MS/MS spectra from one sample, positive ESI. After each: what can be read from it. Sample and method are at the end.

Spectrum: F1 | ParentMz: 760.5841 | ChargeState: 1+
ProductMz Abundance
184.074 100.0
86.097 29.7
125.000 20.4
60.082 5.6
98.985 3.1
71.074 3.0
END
[M+H]+ of PC 34:1, C42H82NO8P (rule-based lipid annotation). Only the total of carbons and double bonds is known. Eluted at 2.8 min.
Fragment ions: 184.074 = C5H15NO4P+; 125.000 = C2H6O4P+; 86.097 = C5H12N+; 60.082 = C3H10N+

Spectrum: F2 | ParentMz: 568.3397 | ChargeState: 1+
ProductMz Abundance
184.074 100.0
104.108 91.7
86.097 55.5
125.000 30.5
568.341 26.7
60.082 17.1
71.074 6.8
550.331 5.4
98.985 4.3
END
lysophosphatidylcholine; LPC 22:6; C30H50NO7P; [M+H]+. Double-bond position and branching are not determined. Eluted at 3.0 min.
Fragment ions: 568.341 = precursor; 550.331 = C30H49NO6P+ loss of H2O; 184.074 = C5H15NO4P+; 125.000 = C2H6O4P+; 104.108 = C5H14NO+; 98.985 = H4O4P+; 86.097 = C5H12N+; 60.082 = C3H10N+

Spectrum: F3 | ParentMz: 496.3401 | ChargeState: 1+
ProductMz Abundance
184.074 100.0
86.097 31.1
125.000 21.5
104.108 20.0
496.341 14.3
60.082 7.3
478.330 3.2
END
Level 3: LPC 16:0 | C24H50NO7P | [M+H]+. Branching and the place of the chain on the backbone are not determined. Eluted at 2.9 min.
Fragment ions: 496.341 = precursor; 184.074 = C5H15NO4P+; 125.000 = C2H6O4P+; 104.108 = C5H14NO+; 86.097 = C5H12N+; 60.082 = C3H10N+

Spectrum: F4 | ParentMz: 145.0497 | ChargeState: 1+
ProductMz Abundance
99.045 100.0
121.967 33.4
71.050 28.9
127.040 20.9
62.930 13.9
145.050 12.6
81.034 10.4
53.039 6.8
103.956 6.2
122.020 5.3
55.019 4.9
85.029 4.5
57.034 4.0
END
The ion is C6H9O4+. Eluted at 2.7 min.
Fragment ions: 145.050 = precursor; 127.040 = C6H7O3+ loss of H2O; 99.045 = C5H7O2+ loss of CH2O2; 85.029 = C4H5O2+ loss of C2H4O2; 81.034 = C5H5O+ loss of CH2O2 + H2O; 71.050 = C4H7O+ loss of C2H2O3; 57.034 = C3H5O+ loss of C3H4O3; 55.019 = C3H3O+ loss of C3H6O3; 53.039 = C4H5+ loss of C2H4O4

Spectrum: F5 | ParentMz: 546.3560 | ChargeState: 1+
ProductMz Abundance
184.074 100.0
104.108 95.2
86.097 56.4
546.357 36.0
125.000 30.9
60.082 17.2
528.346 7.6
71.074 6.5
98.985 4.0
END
Fragments are those of a lysophosphatidylcholine. Mass fits LPC 20:3, C28H52NO7P, as [M+H]+. The chain is known only by its carbons and double bonds. Eluted at 2.9 min.
Fragment ions: 546.357 = precursor; 528.346 = C28H51NO6P+ loss of H2O; 184.074 = C5H15NO4P+; 125.000 = C2H6O4P+; 104.108 = C5H14NO+; 98.985 = H4O4P+; 86.097 = C5H12N+; 60.082 = C3H10N+

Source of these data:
Organism or sample type: Mus musculus
Mass spectrometer: Q Exactive Plus
Health: influenza
Material: plasma
Extract: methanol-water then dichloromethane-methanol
Treatment: influenza A virus infection
Latitude and longitude as deposited: 35.19 N, 97.44 W
Method: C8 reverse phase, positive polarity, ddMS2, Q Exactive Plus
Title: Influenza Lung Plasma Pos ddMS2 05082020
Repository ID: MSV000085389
